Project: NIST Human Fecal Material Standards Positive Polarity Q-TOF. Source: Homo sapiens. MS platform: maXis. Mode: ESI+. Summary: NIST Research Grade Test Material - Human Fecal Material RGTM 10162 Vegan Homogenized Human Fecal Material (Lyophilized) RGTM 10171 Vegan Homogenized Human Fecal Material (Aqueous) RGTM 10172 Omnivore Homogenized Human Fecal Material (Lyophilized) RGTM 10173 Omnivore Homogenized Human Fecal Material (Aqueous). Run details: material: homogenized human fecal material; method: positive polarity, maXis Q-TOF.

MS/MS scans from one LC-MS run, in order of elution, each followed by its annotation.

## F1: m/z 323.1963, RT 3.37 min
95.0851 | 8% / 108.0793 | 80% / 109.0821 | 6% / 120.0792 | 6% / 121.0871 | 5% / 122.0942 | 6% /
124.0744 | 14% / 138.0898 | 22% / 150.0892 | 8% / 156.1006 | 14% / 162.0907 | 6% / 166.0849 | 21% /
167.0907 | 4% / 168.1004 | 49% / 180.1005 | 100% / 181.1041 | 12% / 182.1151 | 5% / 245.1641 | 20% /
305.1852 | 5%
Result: Ion formula probably C17H27N2O4+.
Peak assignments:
- 95.0851: C7H11+
- 108.0793: C7H10N+
- 120.0792: C8H10N+
- 122.0942: C8H12N+
- 124.0744: C7H10NO+
- 138.0898: C8H12NO+
- 150.0892: C9H12NO+
- 156.1006: C8H14NO2+
- 162.0907: C10H12NO+
- 166.0849: C9H12NO2+
- 168.1004: C9H14NO2+
- 180.1005: C10H14NO2+
- 182.1151: C10H16NO2+
- 245.1641: C15H21N2O+ (loss of C2H6O3)
- 305.1852: C17H25N2O3+ (loss of H2O)

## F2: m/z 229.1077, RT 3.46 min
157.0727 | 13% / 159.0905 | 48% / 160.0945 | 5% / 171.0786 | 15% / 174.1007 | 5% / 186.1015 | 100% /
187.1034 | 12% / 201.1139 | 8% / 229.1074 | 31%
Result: Likely formula C12H12N4O ([M+H]+, ion C12H13N4O+).
Peak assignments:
- 159.0905: C10H11N2+ (loss of C2H2N2O)
- 174.1007: C10H12N3+ (loss of C2HNO)
- 186.1015: C11H12N3+ (loss of HNCO)
- 229.1074: precursor

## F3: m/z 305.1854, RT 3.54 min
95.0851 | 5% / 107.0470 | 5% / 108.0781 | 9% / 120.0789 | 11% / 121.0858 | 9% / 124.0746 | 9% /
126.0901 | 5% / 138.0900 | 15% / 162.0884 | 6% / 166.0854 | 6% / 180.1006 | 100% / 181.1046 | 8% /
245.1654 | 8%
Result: The ion is C17H25N2O3+.
Peak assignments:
- 95.0851: C7H11+
- 107.0470: C7H7O+
- 120.0789: C8H10N+
- 121.0858: C5H13O3+
- 124.0746: C7H10NO+
- 126.0901: C7H12NO+
- 138.0900: C8H12NO+
- 162.0884: C10H12NO+
- 166.0854: C9H12NO2+
- 180.1006: C10H14NO2+

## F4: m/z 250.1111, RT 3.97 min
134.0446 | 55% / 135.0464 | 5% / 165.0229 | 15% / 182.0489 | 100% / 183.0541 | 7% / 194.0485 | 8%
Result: Likely formula C11H15N5S ([M+H]+, ion C11H16N5S+). Class: Imidazopyrimidines.
Chance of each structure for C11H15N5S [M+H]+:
- 34% N-(3-methylbut-2-enyl)-2-methylsulfanyl-7H-purin-6-amine, CSc1nc(NCC=C(C)C)c2[nH]cnc2n1
- 66% none of these
Peak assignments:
- 134.0446: C5H4N5+
- 182.0489: C6H8N5S+ (loss of C5H8)
- 194.0485: C7H8N5S+ (loss of C4H8)

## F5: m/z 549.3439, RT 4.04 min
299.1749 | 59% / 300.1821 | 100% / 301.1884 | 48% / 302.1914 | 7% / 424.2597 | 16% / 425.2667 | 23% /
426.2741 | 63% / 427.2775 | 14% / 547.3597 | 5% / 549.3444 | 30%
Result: Likely formula C32H44N4O4 ([M+H]+, ion C32H45N4O4+). Class: Tetrapyrroles and derivatives.
Peak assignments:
- 299.1749: C23H23+
- 424.2597: C30H34NO+
- 549.3444: precursor

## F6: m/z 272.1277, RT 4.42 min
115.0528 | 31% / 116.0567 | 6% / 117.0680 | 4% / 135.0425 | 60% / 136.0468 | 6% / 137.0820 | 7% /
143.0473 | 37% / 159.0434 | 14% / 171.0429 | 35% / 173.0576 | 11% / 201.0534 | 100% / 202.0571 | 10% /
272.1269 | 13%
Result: C16H17NO3, seen as [M+H]+. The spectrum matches Piperyline, O=C(C=CC=Cc1ccc2c(c1)OCO2)N1CCCC1 (MSI level 2).
Peak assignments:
- 115.0528: C9H7+
- 117.0680: C9H9+
- 135.0425: C8H7O2+
- 143.0473: C10H7O+
- 159.0434: C10H7O2+
- 171.0429: C11H7O2+
- 173.0576: C11H9O2+ (loss of C5H9NO)
- 201.0534: C12H9O3+ (loss of C4H9N)
- 272.1269: precursor

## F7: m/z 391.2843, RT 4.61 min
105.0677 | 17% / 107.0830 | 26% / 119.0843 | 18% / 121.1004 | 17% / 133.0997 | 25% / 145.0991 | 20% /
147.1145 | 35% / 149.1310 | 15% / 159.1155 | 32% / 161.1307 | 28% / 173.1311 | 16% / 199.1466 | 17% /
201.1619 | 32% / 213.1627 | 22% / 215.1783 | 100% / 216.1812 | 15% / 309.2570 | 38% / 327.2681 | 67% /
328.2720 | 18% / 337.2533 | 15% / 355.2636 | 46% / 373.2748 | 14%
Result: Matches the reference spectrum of 12-Ketolithocholic acid. Formula C24H38O4, ion [M+H]+, structure CC(CCC(=O)O)C1CCC2C3CCC4CC(O)CCC4(C)C3CC(=O)C12C.
Peak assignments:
- 105.0677: C8H9+
- 119.0843: C9H11+
- 121.1004: C9H13+
- 133.0997: C10H13+
- 145.0991: C11H13+
- 147.1145: C11H15+
- 149.1310: C11H17+
- 159.1155: C12H15+
- 161.1307: C12H17+
- 173.1311: C13H17+
- 199.1466: C15H19+
- 201.1619: C15H21+
- 213.1627: C16H21+
- 215.1783: C16H23+
- 309.2570: C23H33+ (loss of CH6O4)

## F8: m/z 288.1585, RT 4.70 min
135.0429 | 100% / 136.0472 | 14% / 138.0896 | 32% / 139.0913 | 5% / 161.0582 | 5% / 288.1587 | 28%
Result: Level 2: Piperanine | C17H21NO3 | [M+H]+ | O=C(C=CCCc1ccc2c(c1)OCO2)N1CCCCC1.
Peak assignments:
- 135.0429: C8H7O2+ methylenedioxybenzyl or methoxybenzoyl
- 138.0896: C8H12NO+
- 161.0582: C10H9O2+
- 288.1587: precursor

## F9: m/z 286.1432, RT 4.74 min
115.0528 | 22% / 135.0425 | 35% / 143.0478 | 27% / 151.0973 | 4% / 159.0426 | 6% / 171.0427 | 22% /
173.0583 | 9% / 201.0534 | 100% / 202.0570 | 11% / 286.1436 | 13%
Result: Piperine, C17H19NO3, [M+H]+, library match (level 2). SMILES O=C(C=CC=Cc1ccc2c(c1)OCO2)N1CCCCC1.
Peak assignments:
- 115.0528: C9H7+
- 135.0425: C8H7O2+
- 143.0478: C10H7O+
- 159.0426: C10H7O2+
- 171.0427: C11H7O2+
- 173.0583: C11H9O2+
- 201.0534: C12H9O3+ (loss of C5H11N)
- 286.1436: precursor

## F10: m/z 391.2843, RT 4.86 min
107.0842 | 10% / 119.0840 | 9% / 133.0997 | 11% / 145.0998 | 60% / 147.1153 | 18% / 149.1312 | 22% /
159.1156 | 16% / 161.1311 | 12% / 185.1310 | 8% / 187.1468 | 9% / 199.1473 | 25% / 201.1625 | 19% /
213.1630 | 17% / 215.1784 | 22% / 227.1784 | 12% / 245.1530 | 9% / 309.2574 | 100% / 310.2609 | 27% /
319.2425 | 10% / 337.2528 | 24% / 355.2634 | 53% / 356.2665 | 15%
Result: [M+H]+, C24H38O4, CC(CCC(=O)O)C1CCC2C3CCC4CC(O)CCC4(C)C3CC(=O)C12C, 12-Ketolithocholic acid [level 2].
Peak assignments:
- 107.0842: C8H11+
- 119.0840: C9H11+
- 133.0997: C10H13+
- 145.0998: C11H13+
- 147.1153: C11H15+
- 149.1312: C11H17+
- 159.1156: C12H15+
- 161.1311: C12H17+
- 185.1310: C14H17+
- 187.1468: C14H19+
- 199.1473: C15H19+
- 201.1625: C15H21+
- 213.1630: C16H21+
- 215.1784: C16H23+
- 227.1784: C17H23+
- 245.1530: C16H21O2+

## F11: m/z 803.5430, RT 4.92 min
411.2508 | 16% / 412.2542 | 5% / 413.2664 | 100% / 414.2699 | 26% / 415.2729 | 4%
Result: The ion is C48H76NaO8+.
Peak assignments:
- 411.2508: C26H35O4+
- 413.2664: C26H37O4+

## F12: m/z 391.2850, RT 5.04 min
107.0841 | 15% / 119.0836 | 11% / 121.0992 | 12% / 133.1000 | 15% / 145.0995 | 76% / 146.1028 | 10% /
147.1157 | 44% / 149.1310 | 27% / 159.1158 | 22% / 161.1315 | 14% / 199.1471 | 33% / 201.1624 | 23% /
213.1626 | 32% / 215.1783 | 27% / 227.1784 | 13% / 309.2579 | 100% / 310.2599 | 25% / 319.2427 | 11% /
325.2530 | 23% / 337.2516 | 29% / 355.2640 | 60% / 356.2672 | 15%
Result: C24H38O4, seen as [M+H]+. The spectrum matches 12-Ketolithocholic acid, CC(CCC(=O)O)C1CCC2C3CCC4CC(O)CCC4(C)C3CC(=O)C12C (MSI level 2).
Peak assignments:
- 107.0841: C8H11+
- 119.0836: C9H11+
- 121.0992: C9H13+
- 133.1000: C10H13+
- 145.0995: C11H13+
- 147.1157: C11H15+
- 149.1310: C11H17+
- 159.1158: C12H15+
- 161.1315: C12H17+
- 199.1471: C15H19+
- 201.1624: C15H21+
- 213.1626: C16H21+
- 215.1783: C16H23+
- 227.1784: C17H23+
- 337.2516: C24H33O+ (loss of 3 H2O)

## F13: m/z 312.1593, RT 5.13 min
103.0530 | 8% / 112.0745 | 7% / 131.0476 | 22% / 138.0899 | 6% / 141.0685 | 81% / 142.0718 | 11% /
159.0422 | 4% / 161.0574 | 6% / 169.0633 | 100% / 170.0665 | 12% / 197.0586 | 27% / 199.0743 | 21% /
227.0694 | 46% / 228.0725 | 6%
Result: The ion is C19H22NO3+.
Peak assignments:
- 103.0530: C8H7+
- 112.0745: C6H10NO+
- 131.0476: C9H7O+
- 138.0899: C8H12NO+
- 141.0685: C11H9+
- 159.0422: C10H7O2+
- 161.0574: C10H9O2+
- 169.0633: C12H9O+
- 197.0586: C13H9O2+
- 199.0743: C13H11O2+
- 227.0694: C14H11O3+ (loss of C5H11N)

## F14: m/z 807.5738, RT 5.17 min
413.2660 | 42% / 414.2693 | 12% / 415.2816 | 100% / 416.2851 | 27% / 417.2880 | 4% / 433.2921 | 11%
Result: The ion is C48H80NaO8+.
Peak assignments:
- 413.2660: C26H37O4+
- 415.2816: C26H39O4+
- 433.2921: C26H41O5+

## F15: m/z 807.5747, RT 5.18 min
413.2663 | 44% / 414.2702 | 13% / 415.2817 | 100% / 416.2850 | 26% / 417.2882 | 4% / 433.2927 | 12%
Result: The ion is C48H80NaO8+.
Peak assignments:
- 413.2663: C26H37O4+
- 415.2817: C26H39O4+
- 433.2927: C26H41O5+

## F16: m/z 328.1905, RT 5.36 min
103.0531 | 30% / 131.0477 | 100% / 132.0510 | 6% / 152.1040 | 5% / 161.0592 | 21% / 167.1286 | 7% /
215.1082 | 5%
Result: The ion is C20H26NO3+. Class: Benzodioxoles.
Peak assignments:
- 103.0531: C8H7+
- 131.0477: C9H7O+
- 161.0592: C10H9O2+

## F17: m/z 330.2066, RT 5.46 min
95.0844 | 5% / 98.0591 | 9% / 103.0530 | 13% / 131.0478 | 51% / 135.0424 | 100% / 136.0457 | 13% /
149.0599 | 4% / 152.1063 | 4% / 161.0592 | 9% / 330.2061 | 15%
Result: The ion is C20H28NO3+.
Peak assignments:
- 95.0844: C7H11+
- 98.0591: C5H8NO+
- 103.0530: C8H7+
- 131.0478: C9H7O+
- 135.0424: C8H7O2+
- 152.1063: C9H14NO+
- 161.0592: C10H9O2+
- 330.2061: precursor

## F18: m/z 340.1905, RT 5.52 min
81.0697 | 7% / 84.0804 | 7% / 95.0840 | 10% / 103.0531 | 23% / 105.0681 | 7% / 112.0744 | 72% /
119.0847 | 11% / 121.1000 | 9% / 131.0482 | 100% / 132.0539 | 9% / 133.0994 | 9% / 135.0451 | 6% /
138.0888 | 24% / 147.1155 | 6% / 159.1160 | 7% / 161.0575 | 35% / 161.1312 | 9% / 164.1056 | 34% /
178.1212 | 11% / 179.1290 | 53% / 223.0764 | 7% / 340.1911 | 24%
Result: The ion is C21H26NO3+.
Peak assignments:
- 81.0697: C6H9+
- 84.0804: C5H10N+
- 95.0840: C7H11+
- 103.0531: C8H7+
- 105.0681: C8H9+
- 112.0744: C6H10NO+
- 119.0847: C9H11+
- 121.1000: C9H13+
- 131.0482: C9H7O+
- 133.0994: C10H13+
- 138.0888: C8H12NO+
- 147.1155: C11H15+
- 159.1160: C12H15+
- 161.0575: C10H9O2+
- 161.1312: C12H17+
- 164.1056: C10H14NO+
- 178.1212: C11H16NO+
- 340.1911: precursor

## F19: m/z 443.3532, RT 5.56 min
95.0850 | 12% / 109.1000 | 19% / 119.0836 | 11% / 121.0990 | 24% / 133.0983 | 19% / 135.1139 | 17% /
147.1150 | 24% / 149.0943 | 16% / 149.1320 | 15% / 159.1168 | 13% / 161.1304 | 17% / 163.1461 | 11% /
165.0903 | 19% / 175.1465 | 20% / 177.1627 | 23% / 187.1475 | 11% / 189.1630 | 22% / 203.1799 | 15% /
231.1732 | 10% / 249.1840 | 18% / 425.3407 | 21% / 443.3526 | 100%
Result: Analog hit: Soyaspongenol C | CC1(C)C=CC2(C)CCC3(C)C(=CCC4C5(C)CCC(O)C(C)(CO)C5CCC43C)C2C1 | [M+H]+ | delta +1.9793 | +O -CH2. Ion C29H47O3+, neutral C29H46O3. The scaffold is a hypothesis.
Peak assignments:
- 95.0850: C7H11+
- 109.1000: C8H13+
- 119.0836: C9H11+
- 121.0990: C9H13+
- 147.1150: C11H15+
- 149.0943: C10H13O+
- 149.1320: C11H17+
- 161.1304: C12H17+
- 163.1461: C12H19+
- 175.1465: C13H19+
- 177.1627: C13H21+
- 187.1475: C14H19+
- 189.1630: C14H21+
- 231.1732: C16H23O+
- 249.1840: C16H25O2+
- 443.3526: precursor

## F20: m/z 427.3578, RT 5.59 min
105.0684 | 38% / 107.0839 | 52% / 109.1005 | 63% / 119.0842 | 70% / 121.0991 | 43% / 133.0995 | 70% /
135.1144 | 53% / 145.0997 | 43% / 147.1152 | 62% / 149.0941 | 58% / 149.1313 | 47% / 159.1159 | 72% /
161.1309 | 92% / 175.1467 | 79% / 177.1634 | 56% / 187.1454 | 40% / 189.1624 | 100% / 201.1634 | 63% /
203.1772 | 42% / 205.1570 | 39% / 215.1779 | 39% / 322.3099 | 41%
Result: The ion is C29H47O2+.
Peak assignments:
- 105.0684: C8H9+
- 107.0839: C8H11+
- 109.1005: C8H13+
- 119.0842: C9H11+
- 121.0991: C9H13+
- 133.0995: C10H13+
- 135.1144: C10H15+
- 145.0997: C11H13+
- 147.1152: C11H15+
- 149.0941: C10H13O+
- 149.1313: C11H17+
- 159.1159: C12H15+
- 161.1309: C12H17+
- 175.1467: C13H19+
- 177.1634: C13H21+
- 187.1454: C14H19+
- 189.1624: C14H21+
- 201.1634: C15H21+
- 203.1772: C15H23+
- 205.1570: C14H21O+
- 215.1779: C16H23+

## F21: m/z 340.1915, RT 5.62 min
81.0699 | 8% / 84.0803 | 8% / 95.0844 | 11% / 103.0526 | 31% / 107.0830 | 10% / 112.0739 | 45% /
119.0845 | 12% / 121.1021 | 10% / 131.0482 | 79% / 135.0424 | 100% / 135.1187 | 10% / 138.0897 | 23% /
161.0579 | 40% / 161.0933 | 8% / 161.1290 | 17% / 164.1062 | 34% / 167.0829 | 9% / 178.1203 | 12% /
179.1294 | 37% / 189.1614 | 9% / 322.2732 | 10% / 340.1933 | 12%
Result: The ion is C21H26NO3+. Class: Benzodioxoles.
Peak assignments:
- 81.0699: C6H9+
- 84.0803: C5H10N+
- 95.0844: C7H11+
- 103.0526: C8H7+
- 112.0739: C6H10NO+
- 119.0845: C9H11+
- 131.0482: C9H7O+
- 135.0424: C8H7O2+
- 138.0897: C8H12NO+
- 161.0579: C10H9O2+
- 161.0933: C11H13O+
- 164.1062: C10H14NO+
- 167.0829: C13H11+
- 178.1203: C11H16NO+
- 189.1614: C14H21+

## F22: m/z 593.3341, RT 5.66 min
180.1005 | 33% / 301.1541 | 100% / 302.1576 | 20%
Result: The ion is C33H45N4O6+. Class: Tetrapyrroles and derivatives.
Peak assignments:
- 180.1005: C10H14NO2+

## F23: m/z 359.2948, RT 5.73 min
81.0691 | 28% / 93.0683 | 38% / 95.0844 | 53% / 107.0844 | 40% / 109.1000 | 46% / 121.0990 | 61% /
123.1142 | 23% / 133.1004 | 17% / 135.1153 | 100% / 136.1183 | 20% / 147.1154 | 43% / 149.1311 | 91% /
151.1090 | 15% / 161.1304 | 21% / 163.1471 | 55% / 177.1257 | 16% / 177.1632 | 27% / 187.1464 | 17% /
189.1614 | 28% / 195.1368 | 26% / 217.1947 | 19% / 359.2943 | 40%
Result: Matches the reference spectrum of Lithocholic acid. Formula C24H40O3, ion [M+H-H2O]+, structure CC(CCC(=O)O)C1CCC2C3CCC4CC(O)CCC4(C)C3CCC12C. No standard was run, so an isomer is possible.
Peak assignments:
- 95.0844: C7H11+
- 107.0844: C8H11+
- 109.1000: C8H13+
- 121.0990: C9H13+
- 133.1004: C10H13+
- 135.1153: C10H15+
- 147.1154: C11H15+
- 149.1311: C11H17+
- 151.1090: C10H15O+
- 161.1304: C12H17+
- 163.1471: C12H19+
- 177.1257: C12H17O+
- 177.1632: C13H21+
- 187.1464: C14H19+
- 189.1614: C14H21+
- 195.1368: C12H19O2+
- 359.2943: precursor

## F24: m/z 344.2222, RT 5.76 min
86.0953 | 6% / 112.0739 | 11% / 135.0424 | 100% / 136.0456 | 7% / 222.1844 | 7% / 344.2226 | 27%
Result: Piperolein B, C21H29NO3, [M+H]+, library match (level 2). SMILES O=C(CCCCCCC=Cc1ccc2c(c1)OCO2)N1CCCCC1.
Peak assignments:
- 86.0953: C5H12N+
- 112.0739: C6H10NO+
- 135.0424: C8H7O2+
- 222.1844: C14H24NO+
- 344.2226: precursor

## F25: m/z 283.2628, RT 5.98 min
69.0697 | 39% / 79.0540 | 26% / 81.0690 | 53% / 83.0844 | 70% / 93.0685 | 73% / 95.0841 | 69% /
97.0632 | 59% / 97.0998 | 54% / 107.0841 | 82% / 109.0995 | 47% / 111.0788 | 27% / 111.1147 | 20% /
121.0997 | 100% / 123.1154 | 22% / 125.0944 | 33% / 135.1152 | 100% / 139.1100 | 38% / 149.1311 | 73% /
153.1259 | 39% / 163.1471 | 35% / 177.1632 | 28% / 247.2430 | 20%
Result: The ion is C18H35O2+.
Peak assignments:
- 69.0697: C5H9+
- 79.0540: C6H7+
- 81.0690: C6H9+
- 83.0844: C6H11+
- 93.0685: C7H9+
- 95.0841: C7H11+
- 97.0632: C6H9O+
- 97.0998: C7H13+
- 107.0841: C8H11+
- 109.0995: C8H13+
- 111.0788: C7H11O+
- 111.1147: C8H15+
- 121.0997: C9H13+
- 123.1154: C9H15+
- 125.0944: C8H13O+
- 135.1152: C10H15+
- 139.1100: C9H15O+
- 149.1311: C11H17+
- 153.1259: C10H17O+
